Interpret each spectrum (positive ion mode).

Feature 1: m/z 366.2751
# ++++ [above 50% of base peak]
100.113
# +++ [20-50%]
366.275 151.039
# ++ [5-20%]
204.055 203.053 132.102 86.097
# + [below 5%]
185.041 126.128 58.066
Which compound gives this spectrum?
Ion C20H36N3O3+, likely [M+H]+ of C20H35N3O3; structure open. Eluted at 0.4 min.
Chance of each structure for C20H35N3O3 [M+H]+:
- 0.20 COc1cc(C(=O)N(CCCCN(C)C)CCCCN(C)C)ccc1O (in silico)
- 0.80 none of these
Annotated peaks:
- 366.275 C20H36N3O3+ precursor
- 151.039 C8H7O3+
- 132.102 C6H14NO2+
- 100.113 C6H14N+
- 86.097 C5H12N+

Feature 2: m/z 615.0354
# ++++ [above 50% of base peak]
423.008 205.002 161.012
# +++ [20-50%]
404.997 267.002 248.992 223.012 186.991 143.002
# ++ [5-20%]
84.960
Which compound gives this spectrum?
No confident match or formula. Eluted at 0.3 min.

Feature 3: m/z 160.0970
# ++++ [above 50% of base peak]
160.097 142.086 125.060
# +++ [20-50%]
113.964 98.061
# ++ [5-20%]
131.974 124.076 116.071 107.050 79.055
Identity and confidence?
Ion formula C7H14NO3+; adduct and structure open. Eluted at 0.4 min.
Annotated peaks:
- 160.097 C7H14NO3+ precursor
- 142.086 C7H12NO2+ (H2O lost)
- 125.060 C7H9O2+ (H2O + NH3 lost)
- 124.076 C7H10NO+ (2 H2O lost)
- 116.071 C5H10NO2+ (C2H4O lost)
- 107.050 C7H7O+ (2 H2O + NH3 lost)
- 98.061 C5H8NO+ (C2H6O2 lost)
- 79.055 C6H7+ (CH7NO3 lost)

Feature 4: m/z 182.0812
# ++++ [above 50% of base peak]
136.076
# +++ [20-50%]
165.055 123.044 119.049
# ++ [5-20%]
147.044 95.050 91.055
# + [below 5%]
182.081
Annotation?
Ion formula C9H12NO3+; adduct and structure open. Class: Carboxylic acids and derivatives. Eluted at 0.3 min.
Annotated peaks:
- 182.081 C9H12NO3+ precursor
- 165.055 C9H9O3+ (NH3 lost)
- 147.044 C9H7O2+ (H2O + NH3 lost)
- 136.076 C8H10NO+ (CH2O2 lost)
- 123.044 C7H7O2+ (C2H5NO lost)
- 119.049 C8H7O+ (CH5NO2 lost)
- 95.050 C6H7O+ (C3H5NO2 lost)
- 91.055 C7H7+ (C2H5NO3 lost)

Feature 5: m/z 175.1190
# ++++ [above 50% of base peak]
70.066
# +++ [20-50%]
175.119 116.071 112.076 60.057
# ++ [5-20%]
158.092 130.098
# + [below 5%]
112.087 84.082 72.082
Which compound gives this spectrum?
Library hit: Arginine; C6H14N4O2; [M+H]+; N=C(N)NCCCC(N)C(=O)O. Eluted at 0.3 min.
Annotated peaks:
- 175.119 C6H15N4O2+ precursor
- 158.092 C6H12N3O2+ (NH3 lost)
- 130.098 C5H12N3O+ (CH3NO lost)
- 116.071 C5H10NO2+ (piece *CCCC(N)C(=O)O)
- 112.087 C5H10N3+ (CH5NO2 lost)
- 72.082 C4H10N+
- 70.066 C4H8N+

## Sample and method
Species: Solanum tuberosum
MS platform: Orbitrap
Study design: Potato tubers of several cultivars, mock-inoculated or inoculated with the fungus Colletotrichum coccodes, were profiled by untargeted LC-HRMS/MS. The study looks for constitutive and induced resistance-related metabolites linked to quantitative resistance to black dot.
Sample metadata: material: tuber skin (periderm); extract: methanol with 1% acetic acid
